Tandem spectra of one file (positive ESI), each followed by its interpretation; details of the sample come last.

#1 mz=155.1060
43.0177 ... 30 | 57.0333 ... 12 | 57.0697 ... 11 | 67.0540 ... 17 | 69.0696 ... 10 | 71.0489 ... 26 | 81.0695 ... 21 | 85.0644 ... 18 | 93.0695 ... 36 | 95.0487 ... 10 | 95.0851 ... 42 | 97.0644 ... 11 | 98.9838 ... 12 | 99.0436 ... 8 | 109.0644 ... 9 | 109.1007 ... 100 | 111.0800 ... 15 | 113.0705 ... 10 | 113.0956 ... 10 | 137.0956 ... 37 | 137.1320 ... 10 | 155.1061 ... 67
The ion is C9H15O2+. Eluted at 2071 s.
Annotated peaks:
  155.1061 = precursor
  137.0956 = C9H13O+ (loss of H2O)
  113.0956 = C7H13O+ (loss of C2H2O)
  111.0800 = C7H11O+ (loss of C2H4O)
  109.1007 = C8H13+ (loss of CH2O2)
  109.0644 = C7H9O+ (loss of C2H6O)
  99.0436 = C5H7O2+ (loss of C4H8)
  97.0644 = C6H9O+ (loss of C3H6O)
  95.0851 = C7H11+ (loss of C2H4O2)
  95.0487 = C6H7O+ (loss of C3H8O)
  93.0695 = C7H9+ (loss of C2H6O2)
  85.0644 = C5H9O+ (loss of C4H6O)
  81.0695 = C6H9+ (loss of C3H6O2)
  71.0489 = C4H7O+ (loss of C5H8O)
  69.0696 = C5H9+ (loss of C4H6O2)
  67.0540 = C5H7+ (loss of C4H8O2)
  57.0697 = C4H9+ (loss of C5H6O2)
  57.0333 = C3H5O+ (loss of C6H10O)
  43.0177 = C2H3O+

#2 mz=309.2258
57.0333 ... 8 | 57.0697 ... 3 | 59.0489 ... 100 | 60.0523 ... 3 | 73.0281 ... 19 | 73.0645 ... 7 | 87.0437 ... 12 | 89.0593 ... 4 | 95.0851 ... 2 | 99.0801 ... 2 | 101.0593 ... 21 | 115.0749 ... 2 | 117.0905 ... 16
C15H33O6+; most likely C15H32O6 as [M+H]+. No structure assigned. Class: Organooxygen compounds. Eluted at 2068 s.
Annotated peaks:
  117.0905 = C6H13O2+
  101.0593 = C5H9O2+
  87.0437 = C4H7O2+
  73.0645 = C4H9O+
  73.0281 = C3H5O2+
  59.0489 = C3H7O+
  57.0333 = C3H5O+

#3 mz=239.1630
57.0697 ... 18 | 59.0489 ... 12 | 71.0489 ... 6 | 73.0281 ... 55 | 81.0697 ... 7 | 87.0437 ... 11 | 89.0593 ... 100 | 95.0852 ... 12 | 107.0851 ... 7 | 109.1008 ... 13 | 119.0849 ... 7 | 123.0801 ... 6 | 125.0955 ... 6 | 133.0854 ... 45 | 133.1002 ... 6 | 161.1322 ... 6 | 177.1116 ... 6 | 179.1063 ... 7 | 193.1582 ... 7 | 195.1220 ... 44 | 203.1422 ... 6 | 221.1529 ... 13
The ion is C14H23O3+. Eluted at 2068 s.
Annotated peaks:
  221.1529 = C14H21O2+ (loss of H2O)
  203.1422 = C14H19O+ (loss of 2 H2O)
  193.1582 = C13H21O+ (loss of CH2O2)
  179.1063 = C11H15O2+ (loss of C3H8O)
  161.1322 = C12H17+ (loss of C2H6O3)
  133.1002 = C10H13+
  125.0955 = C8H13O+
  123.0801 = C8H11O+
  119.0849 = C9H11+
  109.1008 = C8H13+
  107.0851 = C8H11+
  95.0852 = C7H11+
  87.0437 = C4H7O2+
  81.0697 = C6H9+
  73.0281 = C3H5O2+
  71.0489 = C4H7O+
  59.0489 = C3H7O+
  57.0697 = C4H9+

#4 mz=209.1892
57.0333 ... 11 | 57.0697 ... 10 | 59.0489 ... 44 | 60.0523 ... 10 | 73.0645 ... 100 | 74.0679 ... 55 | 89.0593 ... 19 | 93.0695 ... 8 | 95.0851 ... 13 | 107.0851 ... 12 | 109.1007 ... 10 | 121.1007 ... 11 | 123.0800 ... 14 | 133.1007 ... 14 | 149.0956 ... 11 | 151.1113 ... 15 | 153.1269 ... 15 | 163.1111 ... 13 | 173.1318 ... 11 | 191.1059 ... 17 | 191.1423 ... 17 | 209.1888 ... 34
C14H25O+; most likely C14H24O as [M+H]+. No structure assigned. Eluted at 2070 s.
Annotated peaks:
  209.1888 = precursor
  153.1269 = C10H17O+ (loss of C4H8)
  151.1113 = C10H15O+ (loss of C4H10)
  123.0800 = C8H11O+ (loss of C6H14)
  121.1007 = C9H13+ (loss of C5H12O)
  109.1007 = C8H13+
  107.0851 = C8H11+
  95.0851 = C7H11+
  93.0695 = C7H9+
  73.0645 = C4H9O+
  59.0489 = C3H7O+
  57.0697 = C4H9+
  57.0333 = C3H5O+

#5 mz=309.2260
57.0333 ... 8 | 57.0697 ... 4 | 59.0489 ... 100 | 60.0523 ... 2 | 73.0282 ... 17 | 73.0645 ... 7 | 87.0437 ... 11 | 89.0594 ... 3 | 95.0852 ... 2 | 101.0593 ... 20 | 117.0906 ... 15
C15H33O6+; most likely C15H32O6 as [M+H]+. No structure assigned. Class: Organooxygen compounds. Eluted at 2069 s.
Annotated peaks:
  117.0906 = C6H13O2+
  101.0593 = C5H9O2+
  87.0437 = C4H7O2+
  73.0645 = C4H9O+
  73.0282 = C3H5O2+
  59.0489 = C3H7O+
  57.0333 = C3H5O+

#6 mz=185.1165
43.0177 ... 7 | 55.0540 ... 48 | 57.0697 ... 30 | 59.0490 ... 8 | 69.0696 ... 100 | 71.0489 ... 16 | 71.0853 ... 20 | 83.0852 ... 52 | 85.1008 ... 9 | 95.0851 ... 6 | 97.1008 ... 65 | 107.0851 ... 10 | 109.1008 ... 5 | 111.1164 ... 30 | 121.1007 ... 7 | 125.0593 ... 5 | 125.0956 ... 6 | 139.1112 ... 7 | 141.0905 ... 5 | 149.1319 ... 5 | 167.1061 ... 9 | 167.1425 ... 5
C10H17O3+; most likely C10H16O3 as [M+H]+. No structure assigned. Eluted at 2069 s.
Annotated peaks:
  167.1061 = C10H15O2+ (loss of H2O)
  141.0905 = C8H13O2+ (loss of C2H4O)
  139.1112 = C9H15O+ (loss of CH2O2)
  125.0956 = C8H13O+ (loss of C2H4O2)
  125.0593 = C7H9O2+ (loss of C3H8O)
  121.1007 = C9H13+ (loss of CH2O2 + H2O)
  111.1164 = C8H15+ (loss of C2H2O3)
  109.1008 = C8H13+ (loss of C2H4O3)
  107.0851 = C8H11+ (loss of C2H6O3)
  97.1008 = C7H13+ (loss of C3H4O3)
  95.0851 = C7H11+ (loss of C3H6O3)
  85.1008 = C6H13+
  83.0852 = C6H11+
  71.0853 = C5H11+
  71.0489 = C4H7O+
  69.0696 = C5H9+
  59.0490 = C3H7O+
  57.0697 = C4H9+
  55.0540 = C4H7+
  43.0177 = C2H3O+

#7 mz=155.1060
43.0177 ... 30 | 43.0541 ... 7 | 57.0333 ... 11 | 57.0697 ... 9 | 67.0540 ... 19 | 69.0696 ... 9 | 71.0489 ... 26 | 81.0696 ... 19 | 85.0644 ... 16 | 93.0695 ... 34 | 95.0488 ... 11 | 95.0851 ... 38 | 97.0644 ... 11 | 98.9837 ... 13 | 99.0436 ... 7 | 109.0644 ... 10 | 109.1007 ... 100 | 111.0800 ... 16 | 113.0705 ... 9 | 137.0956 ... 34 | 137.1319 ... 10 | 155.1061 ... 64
The ion is C9H15O2+. Eluted at 2072 s.
Annotated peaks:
  155.1061 = precursor
  137.0956 = C9H13O+ (loss of H2O)
  111.0800 = C7H11O+ (loss of C2H4O)
  109.1007 = C8H13+ (loss of CH2O2)
  109.0644 = C7H9O+ (loss of C2H6O)
  99.0436 = C5H7O2+ (loss of C4H8)
  97.0644 = C6H9O+ (loss of C3H6O)
  95.0851 = C7H11+ (loss of C2H4O2)
  95.0488 = C6H7O+ (loss of C3H8O)
  93.0695 = C7H9+ (loss of C2H6O2)
  85.0644 = C5H9O+ (loss of C4H6O)
  81.0696 = C6H9+ (loss of C3H6O2)
  71.0489 = C4H7O+ (loss of C5H8O)
  69.0696 = C5H9+ (loss of C4H6O2)
  67.0540 = C5H7+ (loss of C4H8O2)
  57.0697 = C4H9+ (loss of C5H6O2)
  57.0333 = C3H5O+ (loss of C6H10O)
  43.0541 = C3H7+
  43.0177 = C2H3O+

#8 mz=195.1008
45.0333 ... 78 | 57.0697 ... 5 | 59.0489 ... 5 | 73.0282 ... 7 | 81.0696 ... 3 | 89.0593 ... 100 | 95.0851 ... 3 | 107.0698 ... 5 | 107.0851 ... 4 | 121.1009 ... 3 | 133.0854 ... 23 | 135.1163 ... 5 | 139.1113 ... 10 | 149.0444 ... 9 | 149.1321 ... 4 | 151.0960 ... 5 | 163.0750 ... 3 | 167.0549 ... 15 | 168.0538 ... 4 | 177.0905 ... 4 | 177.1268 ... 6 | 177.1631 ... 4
The ion is C11H15O3+. Eluted at 2069 s.
Annotated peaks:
  177.0905 = C11H13O2+ (loss of H2O)
  139.1113 = C9H15O+ (loss of C2O2)
  107.0698 = C4H11O3+ (loss of C7H4)
  73.0282 = C3H5O2+
  59.0489 = C3H7O+
  57.0697 = C4H9+
  45.0333 = C2H5O+

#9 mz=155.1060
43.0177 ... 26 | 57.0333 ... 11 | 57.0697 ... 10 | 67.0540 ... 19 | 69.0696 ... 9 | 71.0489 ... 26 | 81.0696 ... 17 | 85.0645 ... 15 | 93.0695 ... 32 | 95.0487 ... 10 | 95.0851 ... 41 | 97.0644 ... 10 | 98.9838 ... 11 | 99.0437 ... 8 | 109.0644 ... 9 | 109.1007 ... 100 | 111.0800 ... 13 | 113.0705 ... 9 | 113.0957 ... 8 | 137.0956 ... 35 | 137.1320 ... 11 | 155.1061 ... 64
The ion is C9H15O2+. Eluted at 2070 s.
Annotated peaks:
  155.1061 = precursor
  137.0956 = C9H13O+ (loss of H2O)
  113.0957 = C7H13O+ (loss of C2H2O)
  111.0800 = C7H11O+ (loss of C2H4O)
  109.1007 = C8H13+ (loss of CH2O2)
  109.0644 = C7H9O+ (loss of C2H6O)
  99.0437 = C5H7O2+ (loss of C4H8)
  97.0644 = C6H9O+ (loss of C3H6O)
  95.0851 = C7H11+ (loss of C2H4O2)
  95.0487 = C6H7O+ (loss of C3H8O)
  93.0695 = C7H9+ (loss of C2H6O2)
  85.0645 = C5H9O+ (loss of C4H6O)
  81.0696 = C6H9+ (loss of C3H6O2)
  71.0489 = C4H7O+ (loss of C5H8O)
  69.0696 = C5H9+ (loss of C4H6O2)
  67.0540 = C5H7+ (loss of C4H8O2)
  57.0697 = C4H9+ (loss of C5H6O2)
  57.0333 = C3H5O+ (loss of C6H10O)
  43.0177 = C2H3O+

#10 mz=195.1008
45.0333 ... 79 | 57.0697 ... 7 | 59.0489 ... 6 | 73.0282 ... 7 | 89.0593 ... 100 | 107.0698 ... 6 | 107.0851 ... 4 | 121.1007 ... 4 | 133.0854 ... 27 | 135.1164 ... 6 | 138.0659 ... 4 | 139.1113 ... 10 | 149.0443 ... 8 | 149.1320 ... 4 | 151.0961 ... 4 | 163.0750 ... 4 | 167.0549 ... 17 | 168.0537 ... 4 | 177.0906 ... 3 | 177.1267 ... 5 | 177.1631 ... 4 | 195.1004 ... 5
The ion is C11H15O3+. Eluted at 2070 s.
Annotated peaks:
  195.1004 = precursor
  139.1113 = C9H15O+ (loss of C2O2)
  121.1007 = C9H13+ (loss of C2H2O3)
  107.0698 = C4H11O3+ (loss of C7H4)
  73.0282 = C3H5O2+
  59.0489 = C3H7O+
  57.0697 = C4H9+
  45.0333 = C2H5O+

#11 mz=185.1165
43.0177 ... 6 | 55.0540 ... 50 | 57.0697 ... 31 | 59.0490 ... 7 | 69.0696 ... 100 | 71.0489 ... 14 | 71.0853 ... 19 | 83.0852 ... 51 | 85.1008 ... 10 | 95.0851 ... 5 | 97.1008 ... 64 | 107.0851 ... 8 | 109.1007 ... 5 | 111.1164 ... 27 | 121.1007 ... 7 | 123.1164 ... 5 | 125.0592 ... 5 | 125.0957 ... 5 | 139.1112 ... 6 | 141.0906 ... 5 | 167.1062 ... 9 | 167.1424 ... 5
C10H17O3+; most likely C10H16O3 as [M+H]+. No structure assigned. Eluted at 2070 s.
Annotated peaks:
  167.1062 = C10H15O2+ (loss of H2O)
  141.0906 = C8H13O2+ (loss of C2H4O)
  139.1112 = C9H15O+ (loss of CH2O2)
  125.0957 = C8H13O+ (loss of C2H4O2)
  125.0592 = C7H9O2+ (loss of C3H8O)
  123.1164 = C9H15+ (loss of CH2O3)
  121.1007 = C9H13+ (loss of CH2O2 + H2O)
  111.1164 = C8H15+ (loss of C2H2O3)
  109.1007 = C8H13+ (loss of C2H4O3)
  107.0851 = C8H11+ (loss of C2H6O3)
  97.1008 = C7H13+ (loss of C3H4O3)
  95.0851 = C7H11+ (loss of C3H6O3)
  85.1008 = C6H13+
  83.0852 = C6H11+
  71.0853 = C5H11+
  71.0489 = C4H7O+
  69.0696 = C5H9+
  59.0490 = C3H7O+
  57.0697 = C4H9+
  55.0540 = C4H7+
  43.0177 = C2H3O+

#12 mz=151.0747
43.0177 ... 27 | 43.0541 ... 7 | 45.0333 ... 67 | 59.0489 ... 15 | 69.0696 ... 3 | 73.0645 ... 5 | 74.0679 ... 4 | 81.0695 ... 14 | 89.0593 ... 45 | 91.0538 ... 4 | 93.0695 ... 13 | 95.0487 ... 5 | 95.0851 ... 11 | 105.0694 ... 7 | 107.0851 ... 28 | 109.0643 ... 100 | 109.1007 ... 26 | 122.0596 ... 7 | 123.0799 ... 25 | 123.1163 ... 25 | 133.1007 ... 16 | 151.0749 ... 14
The ion is C9H11O2+. Eluted at 2071 s.
Annotated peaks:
  151.0749 = precursor
  123.0799 = C8H11O+ (loss of CO)
  109.0643 = C7H9O+ (loss of C2H2O)
  107.0851 = C8H11+ (loss of CO2)
  105.0694 = C8H9+ (loss of CH2O2)
  95.0851 = C7H11+ (loss of C2O2)
  95.0487 = C6H7O+ (loss of C3H4O)
  93.0695 = C7H9+ (loss of C2H2O2)
  91.0538 = C7H7+ (loss of C2H4O2)
  81.0695 = C6H9+ (loss of C3H2O2)
  59.0489 = C3H7O+ (loss of C6H4O)
  45.0333 = C2H5O+
  43.0541 = C3H7+
  43.0177 = C2H3O+

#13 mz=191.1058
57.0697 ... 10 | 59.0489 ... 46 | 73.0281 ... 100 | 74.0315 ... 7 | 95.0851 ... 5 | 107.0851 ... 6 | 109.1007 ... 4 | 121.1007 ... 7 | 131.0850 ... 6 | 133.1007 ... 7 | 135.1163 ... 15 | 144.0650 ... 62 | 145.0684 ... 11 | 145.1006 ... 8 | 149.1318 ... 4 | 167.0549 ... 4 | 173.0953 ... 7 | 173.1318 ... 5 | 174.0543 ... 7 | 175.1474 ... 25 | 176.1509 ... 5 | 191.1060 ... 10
The ion is C12H15O2+. Eluted at 2068 s.
Annotated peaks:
  191.1060 = precursor
  173.0953 = C12H13O+ (loss of H2O)
  145.1006 = C11H13+ (loss of CH2O2)
  135.1163 = C10H15+ (loss of C2O2)
  133.1007 = C10H13+ (loss of C2H2O2)
  131.0850 = C10H11+ (loss of C2H4O2)
  121.1007 = C9H13+ (loss of C3H2O2)
  109.1007 = C8H13+ (loss of C4H2O2)
  107.0851 = C8H11+ (loss of C4H4O2)
  95.0851 = C7H11+ (loss of C5H4O2)
  73.0281 = C3H5O2+
  59.0489 = C3H7O+
  57.0697 = C4H9+

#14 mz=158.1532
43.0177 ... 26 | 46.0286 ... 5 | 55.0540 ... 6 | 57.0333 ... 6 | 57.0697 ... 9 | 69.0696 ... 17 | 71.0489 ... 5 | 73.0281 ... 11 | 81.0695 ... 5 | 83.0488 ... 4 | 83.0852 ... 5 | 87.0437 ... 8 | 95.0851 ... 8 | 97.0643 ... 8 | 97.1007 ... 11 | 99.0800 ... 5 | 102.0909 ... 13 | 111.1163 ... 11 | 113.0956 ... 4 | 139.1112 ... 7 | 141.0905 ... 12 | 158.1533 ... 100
C9H20NO+; most likely C9H19NO as [M+H]+. No structure assigned. Eluted at 2072 s.
Annotated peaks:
  158.1533 = precursor
  113.0956 = C7H13O+ (loss of C2H7N)
  111.1163 = C8H15+ (loss of CH5NO)
  102.0909 = C5H12NO+ (loss of C4H8)
  99.0800 = C6H11O+ (loss of C3H9N)
  97.1007 = C7H13+ (loss of C2H7NO)
  95.0851 = C7H11+ (loss of C2H9NO)
  83.0852 = C6H11+ (loss of C3H9NO)
  83.0488 = C5H7O+ (loss of C4H13N)
  81.0695 = C6H9+ (loss of C3H11NO)
  71.0489 = C4H7O+ (loss of C5H13N)
  69.0696 = C5H9+ (loss of C4H11NO)
  57.0697 = C4H9+
  57.0333 = C3H5O+
  55.0540 = C4H7+
  46.0286 = CH4NO+
  43.0177 = C2H3O+

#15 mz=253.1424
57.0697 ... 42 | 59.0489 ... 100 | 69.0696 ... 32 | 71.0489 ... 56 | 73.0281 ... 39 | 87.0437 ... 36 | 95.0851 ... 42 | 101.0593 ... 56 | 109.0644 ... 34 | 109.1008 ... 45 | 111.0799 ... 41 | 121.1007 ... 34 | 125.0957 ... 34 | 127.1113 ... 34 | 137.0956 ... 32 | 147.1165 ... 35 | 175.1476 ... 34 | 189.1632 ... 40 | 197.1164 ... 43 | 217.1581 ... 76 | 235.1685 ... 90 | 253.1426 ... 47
The ion is C14H21O4+. Eluted at 2072 s.
Annotated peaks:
  253.1426 = precursor
  197.1164 = C11H17O3+ (loss of C3H4O)
  175.1476 = C13H19+ (loss of CH2O4)
  147.1165 = C11H15+
  137.0956 = C9H13O+
  127.1113 = C8H15O+
  125.0957 = C8H13O+
  121.1007 = C9H13+
  111.0799 = C7H11O+
  109.1008 = C8H13+
  109.0644 = C7H9O+
  101.0593 = C5H9O2+
  95.0851 = C7H11+
  87.0437 = C4H7O2+
  73.0281 = C3H5O2+
  71.0489 = C4H7O+
  69.0696 = C5H9+
  59.0489 = C3H7O+
  57.0697 = C4H9+

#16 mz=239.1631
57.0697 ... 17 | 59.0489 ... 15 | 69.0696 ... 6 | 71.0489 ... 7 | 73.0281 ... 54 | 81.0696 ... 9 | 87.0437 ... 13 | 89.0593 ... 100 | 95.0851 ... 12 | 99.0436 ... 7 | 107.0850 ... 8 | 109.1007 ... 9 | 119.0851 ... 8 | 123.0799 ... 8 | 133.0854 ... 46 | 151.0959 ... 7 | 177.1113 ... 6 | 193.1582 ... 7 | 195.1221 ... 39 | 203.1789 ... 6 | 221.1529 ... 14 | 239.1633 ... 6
The ion is C14H23O3+. Eluted at 2072 s.
Annotated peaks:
  239.1633 = precursor
  221.1529 = C14H21O2+ (loss of H2O)
  193.1582 = C13H21O+ (loss of CH2O2)
  123.0799 = C8H11O+
  119.0851 = C9H11+
  109.1007 = C8H13+
  107.0850 = C8H11+
  99.0436 = C5H7O2+
  95.0851 = C7H11+
  87.0437 = C4H7O2+
  81.0696 = C6H9+
  73.0281 = C3H5O2+
  71.0489 = C4H7O+
  69.0696 = C5H9+
  59.0489 = C3H7O+
  57.0697 = C4H9+

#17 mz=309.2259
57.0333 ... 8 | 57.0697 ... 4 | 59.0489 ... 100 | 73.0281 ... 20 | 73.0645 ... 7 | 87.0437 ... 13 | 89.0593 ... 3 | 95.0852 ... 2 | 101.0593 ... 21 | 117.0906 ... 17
C15H33O6+; most likely C15H32O6 as [M+H]+. No structure assigned. Class: Organooxygen compounds. Eluted at 2069 s.
Annotated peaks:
  117.0906 = C6H13O2+
  101.0593 = C5H9O2+
  87.0437 = C4H7O2+
  73.0645 = C4H9O+
  73.0281 = C3H5O2+
  59.0489 = C3H7O+
  57.0333 = C3H5O+

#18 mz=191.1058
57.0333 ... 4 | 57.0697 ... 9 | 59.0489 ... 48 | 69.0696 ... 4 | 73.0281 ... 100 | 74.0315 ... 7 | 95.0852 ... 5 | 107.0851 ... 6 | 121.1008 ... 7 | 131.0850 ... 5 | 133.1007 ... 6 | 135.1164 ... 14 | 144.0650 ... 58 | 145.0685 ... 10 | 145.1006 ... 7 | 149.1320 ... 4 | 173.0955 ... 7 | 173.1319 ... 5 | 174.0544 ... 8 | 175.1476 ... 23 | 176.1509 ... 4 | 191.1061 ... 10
The ion is C12H15O2+. Eluted at 2069 s.
Annotated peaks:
  191.1061 = precursor
  173.0955 = C12H13O+ (loss of H2O)
  145.1006 = C11H13+ (loss of CH2O2)
  135.1164 = C10H15+ (loss of C2O2)
  133.1007 = C10H13+ (loss of C2H2O2)
  131.0850 = C10H11+ (loss of C2H4O2)
  121.1008 = C9H13+ (loss of C3H2O2)
  107.0851 = C8H11+ (loss of C4H4O2)
  95.0852 = C7H11+ (loss of C5H4O2)
  73.0281 = C3H5O2+
  59.0489 = C3H7O+
  57.0697 = C4H9+

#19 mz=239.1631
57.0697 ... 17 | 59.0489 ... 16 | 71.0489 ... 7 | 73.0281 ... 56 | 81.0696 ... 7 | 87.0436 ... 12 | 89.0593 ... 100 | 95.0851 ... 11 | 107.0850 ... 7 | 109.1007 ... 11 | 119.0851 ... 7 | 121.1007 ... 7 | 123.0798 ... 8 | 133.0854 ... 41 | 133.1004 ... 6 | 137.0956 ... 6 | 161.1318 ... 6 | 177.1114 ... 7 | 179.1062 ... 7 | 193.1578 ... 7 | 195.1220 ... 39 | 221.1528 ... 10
The ion is C14H23O3+. Eluted at 2072 s.
Annotated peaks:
  221.1528 = C14H21O2+ (loss of H2O)
  193.1578 = C13H21O+ (loss of CH2O2)
  179.1062 = C11H15O2+ (loss of C3H8O)
  161.1318 = C12H17+ (loss of C2H6O3)
  137.0956 = C9H13O+
  133.1004 = C10H13+
  123.0798 = C8H11O+
  121.1007 = C9H13+
  119.0851 = C9H11+
  109.1007 = C8H13+
  107.0850 = C8H11+
  95.0851 = C7H11+
  87.0436 = C4H7O2+
  81.0696 = C6H9+
  73.0281 = C3H5O2+
  71.0489 = C4H7O+
  59.0489 = C3H7O+
  57.0697 = C4H9+

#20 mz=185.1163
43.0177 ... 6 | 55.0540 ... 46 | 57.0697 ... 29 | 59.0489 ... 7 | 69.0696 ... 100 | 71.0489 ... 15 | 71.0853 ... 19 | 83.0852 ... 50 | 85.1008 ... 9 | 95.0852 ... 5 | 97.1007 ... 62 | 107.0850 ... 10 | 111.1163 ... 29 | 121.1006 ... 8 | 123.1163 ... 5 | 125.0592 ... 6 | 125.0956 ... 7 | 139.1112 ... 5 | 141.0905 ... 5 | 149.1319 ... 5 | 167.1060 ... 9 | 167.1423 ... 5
C10H17O3+; most likely C10H16O3 as [M+H]+. No structure assigned. Eluted at 2067 s.
Annotated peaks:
  167.1060 = C10H15O2+ (loss of H2O)
  141.0905 = C8H13O2+ (loss of C2H4O)
  139.1112 = C9H15O+ (loss of CH2O2)
  125.0956 = C8H13O+ (loss of C2H4O2)
  125.0592 = C7H9O2+ (loss of C3H8O)
  123.1163 = C9H15+ (loss of CH2O3)
  121.1006 = C9H13+ (loss of CH2O2 + H2O)
  111.1163 = C8H15+ (loss of C2H2O3)
  107.0850 = C8H11+ (loss of C2H6O3)
  97.1007 = C7H13+ (loss of C3H4O3)
  95.0852 = C7H11+ (loss of C3H6O3)
  85.1008 = C6H13+
  83.0852 = C6H11+
  71.0853 = C5H11+
  71.0489 = C4H7O+
  69.0696 = C5H9+
  59.0489 = C3H7O+
  57.0697 = C4H9+
  55.0540 = C4H7+
  43.0177 = C2H3O+

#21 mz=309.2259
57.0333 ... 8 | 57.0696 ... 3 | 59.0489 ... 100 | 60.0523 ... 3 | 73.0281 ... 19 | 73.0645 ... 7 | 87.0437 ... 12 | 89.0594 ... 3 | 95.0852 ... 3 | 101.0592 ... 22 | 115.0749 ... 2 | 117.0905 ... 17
C15H33O6+; most likely C15H32O6 as [M+H]+. No structure assigned. Class: Organooxygen compounds. Eluted at 2067 s.
Annotated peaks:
  117.0905 = C6H13O2+
  101.0592 = C5H9O2+
  87.0437 = C4H7O2+
  73.0645 = C4H9O+
  73.0281 = C3H5O2+
  59.0489 = C3H7O+
  57.0333 = C3H5O+

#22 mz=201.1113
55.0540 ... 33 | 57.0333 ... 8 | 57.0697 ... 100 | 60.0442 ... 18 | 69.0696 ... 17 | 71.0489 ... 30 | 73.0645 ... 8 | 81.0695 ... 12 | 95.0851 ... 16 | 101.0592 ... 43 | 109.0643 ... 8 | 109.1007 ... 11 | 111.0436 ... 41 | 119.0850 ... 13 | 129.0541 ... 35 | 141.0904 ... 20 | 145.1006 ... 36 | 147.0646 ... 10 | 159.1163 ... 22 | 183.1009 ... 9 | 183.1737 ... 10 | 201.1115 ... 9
The ion is C10H17O4+. Eluted at 2067 s.
Annotated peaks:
  201.1115 = precursor
  183.1009 = C10H15O3+ (loss of H2O)
  147.0646 = C6H11O4+ (loss of C4H6)
  141.0904 = C8H13O2+ (loss of C2H4O2)
  129.0541 = C6H9O3+ (loss of C4H8O)
  119.0850 = C9H11+ (loss of CH6O4)
  111.0436 = C6H7O2+ (loss of C4H10O2)
  109.1007 = C8H13+ (loss of C2H4O4)
  109.0643 = C7H9O+ (loss of C3H8O3)
  101.0592 = C5H9O2+
  95.0851 = C7H11+
  81.0695 = C6H9+
  73.0645 = C4H9O+
  71.0489 = C4H7O+
  69.0696 = C5H9+
  57.0697 = C4H9+
  57.0333 = C3H5O+
  55.0540 = C4H7+

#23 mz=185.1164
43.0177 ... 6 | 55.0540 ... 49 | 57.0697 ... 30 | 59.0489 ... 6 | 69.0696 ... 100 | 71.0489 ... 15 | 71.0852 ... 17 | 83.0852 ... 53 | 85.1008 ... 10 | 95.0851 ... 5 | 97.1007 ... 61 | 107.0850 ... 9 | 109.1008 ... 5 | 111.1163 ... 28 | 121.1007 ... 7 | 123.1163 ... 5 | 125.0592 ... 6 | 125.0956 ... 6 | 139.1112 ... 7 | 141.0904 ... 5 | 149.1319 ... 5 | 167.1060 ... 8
C10H17O3+; most likely C10H16O3 as [M+H]+. No structure assigned. Eluted at 2068 s.
Annotated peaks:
  167.1060 = C10H15O2+ (loss of H2O)
  141.0904 = C8H13O2+ (loss of C2H4O)
  139.1112 = C9H15O+ (loss of CH2O2)
  125.0956 = C8H13O+ (loss of C2H4O2)
  125.0592 = C7H9O2+ (loss of C3H8O)
  123.1163 = C9H15+ (loss of CH2O3)
  121.1007 = C9H13+ (loss of CH2O2 + H2O)
  111.1163 = C8H15+ (loss of C2H2O3)
  109.1008 = C8H13+ (loss of C2H4O3)
  107.0850 = C8H11+ (loss of C2H6O3)
  97.1007 = C7H13+ (loss of C3H4O3)
  95.0851 = C7H11+ (loss of C3H6O3)
  85.1008 = C6H13+
  83.0852 = C6H11+
  71.0852 = C5H11+
  71.0489 = C4H7O+
  69.0696 = C5H9+
  59.0489 = C3H7O+
  57.0697 = C4H9+
  55.0540 = C4H7+
  43.0177 = C2H3O+

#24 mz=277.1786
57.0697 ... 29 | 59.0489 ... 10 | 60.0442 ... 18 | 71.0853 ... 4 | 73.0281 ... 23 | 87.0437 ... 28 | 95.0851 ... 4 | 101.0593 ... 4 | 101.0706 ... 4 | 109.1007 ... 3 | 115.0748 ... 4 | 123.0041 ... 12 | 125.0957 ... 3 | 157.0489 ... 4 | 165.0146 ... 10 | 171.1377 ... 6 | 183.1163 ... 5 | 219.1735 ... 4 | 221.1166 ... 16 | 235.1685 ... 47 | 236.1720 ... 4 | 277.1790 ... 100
C17H25O3+; most likely C17H24O3 as [M+H]+. No structure assigned. Eluted at 2071 s.
Annotated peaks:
  277.1790 = precursor
  235.1685 = C15H23O2+ (loss of C2H2O)
  221.1166 = C13H17O3+ (loss of C4H8)
  219.1735 = C15H23O+ (loss of C2H2O2)
  183.1163 = C14H15+ (loss of C3H10O3)
  171.1377 = C10H19O2+
  125.0957 = C8H13O+
  115.0748 = C6H11O2+
  109.1007 = C8H13+
  101.0593 = C5H9O2+
  95.0851 = C7H11+
  87.0437 = C4H7O2+
  73.0281 = C3H5O2+
  71.0853 = C5H11+
  59.0489 = C3H7O+
  57.0697 = C4H9+

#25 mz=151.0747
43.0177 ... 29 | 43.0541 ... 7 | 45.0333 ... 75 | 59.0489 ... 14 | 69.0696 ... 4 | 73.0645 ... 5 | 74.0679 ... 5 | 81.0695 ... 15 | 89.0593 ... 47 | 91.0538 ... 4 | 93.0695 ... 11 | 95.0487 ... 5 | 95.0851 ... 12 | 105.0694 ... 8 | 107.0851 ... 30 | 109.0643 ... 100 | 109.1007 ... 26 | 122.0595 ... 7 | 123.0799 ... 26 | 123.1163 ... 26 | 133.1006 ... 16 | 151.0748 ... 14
The ion is C9H11O2+. Eluted at 2070 s.
Annotated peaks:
  151.0748 = precursor
  123.0799 = C8H11O+ (loss of CO)
  109.0643 = C7H9O+ (loss of C2H2O)
  107.0851 = C8H11+ (loss of CO2)
  105.0694 = C8H9+ (loss of CH2O2)
  95.0851 = C7H11+ (loss of C2O2)
  95.0487 = C6H7O+ (loss of C3H4O)
  93.0695 = C7H9+ (loss of C2H2O2)
  81.0695 = C6H9+ (loss of C3H2O2)
  59.0489 = C3H7O+ (loss of C6H4O)
  45.0333 = C2H5O+
  43.0541 = C3H7+
  43.0177 = C2H3O+

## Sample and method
Organism: Archangium primigenium
Mass spectrometer: Orbitrap Fusion
Method: Orbitrap Fusion
Project: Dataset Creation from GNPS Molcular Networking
